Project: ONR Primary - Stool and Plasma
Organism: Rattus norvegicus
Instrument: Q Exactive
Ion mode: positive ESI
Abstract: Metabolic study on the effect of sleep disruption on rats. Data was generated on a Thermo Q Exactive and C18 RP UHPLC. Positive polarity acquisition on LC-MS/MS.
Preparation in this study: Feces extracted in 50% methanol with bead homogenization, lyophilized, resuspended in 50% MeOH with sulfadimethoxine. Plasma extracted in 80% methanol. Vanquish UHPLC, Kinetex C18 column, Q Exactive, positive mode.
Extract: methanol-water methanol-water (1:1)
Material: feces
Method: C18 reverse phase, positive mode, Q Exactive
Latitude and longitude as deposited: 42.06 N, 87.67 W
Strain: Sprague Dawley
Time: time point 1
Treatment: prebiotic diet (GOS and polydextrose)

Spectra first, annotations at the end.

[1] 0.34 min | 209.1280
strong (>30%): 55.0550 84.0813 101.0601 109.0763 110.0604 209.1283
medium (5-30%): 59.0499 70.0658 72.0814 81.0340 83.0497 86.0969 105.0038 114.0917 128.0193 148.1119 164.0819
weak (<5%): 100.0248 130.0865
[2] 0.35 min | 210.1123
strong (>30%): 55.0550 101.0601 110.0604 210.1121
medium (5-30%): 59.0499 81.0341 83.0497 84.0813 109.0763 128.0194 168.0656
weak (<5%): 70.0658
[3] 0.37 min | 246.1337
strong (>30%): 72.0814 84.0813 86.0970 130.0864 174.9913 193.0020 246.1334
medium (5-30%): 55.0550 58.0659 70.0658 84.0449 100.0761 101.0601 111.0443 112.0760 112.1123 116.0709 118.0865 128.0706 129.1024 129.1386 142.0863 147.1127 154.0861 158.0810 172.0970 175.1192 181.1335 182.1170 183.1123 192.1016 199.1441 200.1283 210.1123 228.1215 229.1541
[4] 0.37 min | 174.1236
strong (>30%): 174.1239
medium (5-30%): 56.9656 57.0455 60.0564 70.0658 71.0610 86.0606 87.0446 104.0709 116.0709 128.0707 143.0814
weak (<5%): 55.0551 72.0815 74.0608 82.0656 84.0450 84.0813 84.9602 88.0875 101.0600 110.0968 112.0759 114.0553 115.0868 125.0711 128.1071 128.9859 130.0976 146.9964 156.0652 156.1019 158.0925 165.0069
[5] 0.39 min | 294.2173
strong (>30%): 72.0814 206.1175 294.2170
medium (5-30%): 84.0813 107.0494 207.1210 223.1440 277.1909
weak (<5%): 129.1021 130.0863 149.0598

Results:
1 (209.1280): Ion formula C11H17N2O2+; adduct and structure open. Estimated probability 0.92.
Peaks: 55.0550 C4H7+ (C7H10N2O2 lost); 59.0499 C3H7O+ (C8H10N2O lost); 70.0658 C4H8N+ (C7H9NO2 lost); 72.0814 C4H10N+ (C7H7NO2 lost); 81.0340 C5H5O+ (C6H12N2O lost); 83.0497 C5H7O+ (C6H10N2O lost); 84.0813 C5H10N+ (C6H7NO2 lost); 86.0969 C5H12N+ (C6H5NO2 lost); 101.0601 C5H9O2+ (C6H8N2 lost); 109.0763 C6H9N2+ (C5H8O2 lost); 110.0604 C6H8NO+ (C5H9NO lost); 114.0917 C6H12NO+ (C5H5NO lost); 130.0865 C6H12NO2+ (C5H5N lost); 148.1119 C10H14N+ (CH3NO2 lost); 209.1283 precursor
2 (210.1123): Ion formula C11H16NO3+; adduct and structure open.
Peaks: 55.0550 C4H7+ (C7H9NO3 lost); 59.0499 C3H7O+ (C8H9NO2 lost); 70.0658 C4H8N+ (C7H8O3 lost); 81.0341 C5H5O+ (C6H11NO2 lost); 83.0497 C5H7O+ (C6H9NO2 lost); 84.0813 C5H10N+ (C6H6O3 lost); 101.0601 C5H9O2+ (C6H7NO lost); 110.0604 C6H8NO+ (C5H8O2 lost); 168.0656 C8H10NO3+ (C3H6 lost); 210.1121 precursor
3 (246.1337): Ion formula C11H20NO5+; adduct and structure open. Estimated probability 0.92.
Peaks: 55.0550 C4H7+ (C7H13NO5 lost); 58.0659 C3H8N+ (C8H12O5 lost); 70.0658 C4H8N+ (C7H12O5 lost); 72.0814 C4H10N+ (C7H10O5 lost); 84.0449 C4H6NO+ (C7H14O4 lost); 84.0813 C5H10N+ (C6H10O5 lost); 86.0970 C5H12N+ (C6H8O5 lost); 100.0761 C5H10NO+ (C6H10O4 lost); 101.0601 C5H9O2+ (C6H11NO3 lost); 111.0443 C6H7O2+ (C5H13NO3 lost); 112.0760 C6H10NO+ (C5H10O4 lost); 112.1123 C7H14N+ (C4H6O5 lost); 116.0709 C5H10NO2+ (C6H10O3 lost); 118.0865 C5H12NO2+ (C6H8O3 lost); 128.0706 C6H10NO2+ (C5H10O3 lost); 130.0864 C6H12NO2+ (C5H8O3 lost); 142.0863 C7H12NO2+ (C4H8O3 lost); 154.0861 C8H12NO2+ (C3H8O3 lost); 158.0810 C7H12NO3+ (C4H8O2 lost); 172.0970 C8H14NO3+ (C3H6O2 lost); 182.1170 C10H16NO2+ (CH2O2 + H2O lost); 192.1016 C11H14NO2+ (3 H2O lost); 200.1283 C10H18NO3+ (CH2O2 lost); 210.1123 C11H16NO3+ (2 H2O lost); 246.1334 precursor
4 (174.1236): Ion C7H16N3O2+, likely [M+H]+ of C7H15N3O2; structure open. Likely class: Carboxylic acids and derivatives. Estimated probability 0.92.
Ranked candidates for C7H15N3O2 [M+H]+: CN=C(NC)NCCCC(=O)O (in silico), p=0.21; not listed, p=0.79
Peaks: 55.0551 C4H7+ (C3H9N3O2 lost); 57.0455 C2H5N2+ (C5H11NO2 lost); 70.0658 C4H8N+ (C3H8N2O2 lost); 71.0610 C3H7N2+ (C4H9NO2 lost); 72.0815 C4H10N+ (C3H6N2O2 lost); 74.0608 C3H8NO+ (C4H8N2O lost); 82.0656 C5H8N+ (C2H8N2O2 lost); 84.0450 C4H6NO+ (C3H10N2O lost); 84.0813 C5H10N+ (C2H6N2O2 lost); 86.0606 C4H8NO+ (C3H8N2O lost); 87.0446 C4H7O2+ (C3H9N3 lost); 88.0875 C3H10N3+ (C4H6O2 lost); 101.0600 C5H9O2+ (C2H7N3 lost); 104.0709 C4H10NO2+ (C3H6N2 lost); 112.0759 C6H10NO+ (CH6N2O lost); 114.0553 C5H8NO2+ (C2H8N2 lost); 115.0868 C5H11N2O+ (C2H5NO lost); 116.0709 C5H10NO2+ (C2H6N2 lost); 125.0711 C6H9N2O+ (CH7NO lost); 128.0707 C6H10NO2+ (CH6N2 lost); 130.0976 C5H12N3O+ (C2H4O lost); 143.0814 C6H11N2O2+ (CH5N lost); 158.0925 C6H12N3O2+ (CH4 lost); 174.1239 precursor
5 (294.2173): Level 3: related to the [M+H]+ ion of a known compound, NCCCCNCCCNC(=O)C=Cc1ccccc1, with +H2O (+18.0106 Da). That gives C16H28N3O2+. Probably water added: a hydrated form, or a less dehydrated ion of the same compound; the site is not known. The scaffold is a hypothesis.
Peaks: 72.0814 C4H10N+; 149.0598 C9H9O2+ (C7H19N3 lost); 206.1175 C12H16NO2+ (C4H12N2 lost); 223.1440 C12H19N2O2+ (C4H9N lost); 277.1909 C16H25N2O2+ (NH3 lost); 294.2170 precursor
